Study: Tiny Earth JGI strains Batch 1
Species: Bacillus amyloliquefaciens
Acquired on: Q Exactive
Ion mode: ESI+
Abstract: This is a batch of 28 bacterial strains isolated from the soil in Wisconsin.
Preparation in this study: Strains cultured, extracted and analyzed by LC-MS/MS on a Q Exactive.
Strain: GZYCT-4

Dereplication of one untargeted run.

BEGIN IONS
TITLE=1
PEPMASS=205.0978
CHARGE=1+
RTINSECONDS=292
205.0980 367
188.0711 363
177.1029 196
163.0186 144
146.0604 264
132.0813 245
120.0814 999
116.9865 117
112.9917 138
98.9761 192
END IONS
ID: Composition C11H13N2O2+; not identified further.
Ranked candidates for C11H12N2O2 [M+H]+: O=C1CNC(=O)C(Cc2ccccc2)N1: 0.25; something else: 0.75
Assigned peaks: 120.0814 = C8H10N+ loss of C3H3NO2; 132.0813 = C9H10N+ loss of C2H3NO2; 146.0604 = C9H8NO+ loss of C2H5NO; 177.1029 = C10H13N2O+ loss of CO; 188.0711 = C11H10NO2+ loss of NH3; 205.0980 = C11H13N2O2+ precursor

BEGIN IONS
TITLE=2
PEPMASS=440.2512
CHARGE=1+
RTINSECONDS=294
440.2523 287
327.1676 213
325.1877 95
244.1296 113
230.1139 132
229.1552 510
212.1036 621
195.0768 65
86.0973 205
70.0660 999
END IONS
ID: Likely formula C20H33N5O6 ([M+H]+, ion C20H34N5O6+).
Assigned peaks: 70.0660 = C4H8N+; 86.0973 = C5H12N+; 195.0768 = C9H11N2O3+; 212.1036 = C9H14N3O3+; 229.1552 = C11H21N2O3+; 230.1139 = C9H16N3O4+; 244.1296 = C10H18N3O4+; 325.1877 = C15H25N4O4+; 327.1676 = C14H23N4O5+; 440.2523 = C20H34N5O6+ precursor

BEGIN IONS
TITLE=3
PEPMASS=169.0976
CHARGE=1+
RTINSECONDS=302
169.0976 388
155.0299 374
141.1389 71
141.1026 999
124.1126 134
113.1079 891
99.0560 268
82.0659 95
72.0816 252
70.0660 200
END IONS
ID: Composition C8H13N2O2+; not identified further.
Ranked candidates for C8H12N2O2 [M+H]+: Cyclo-(dehydroAla-l-Val), C=C1NC(=O)C(C(C)C)NC1=O: 0.35; 3-(2-methylpropylidene)piperazine-2,5-dione, CC(C)C=C1NC(=O)CNC1=O: 0.05; Cyclo(-Ala-Pro), CC1N=C(O)C2CCCN2C1=O: 0.03; something else: 0.57
Assigned peaks: 70.0660 = C4H8N+ loss of C4H5NO2; 72.0816 = C4H10N+ loss of C4H3NO2; 82.0659 = C5H8N+ loss of C3H5NO2; 99.0560 = C4H7N2O+ loss of C4H6O; 113.1079 = C6H13N2+ loss of C2O2; 141.1026 = C7H13N2O+ loss of CO; 169.0976 = C8H13N2O2+ precursor
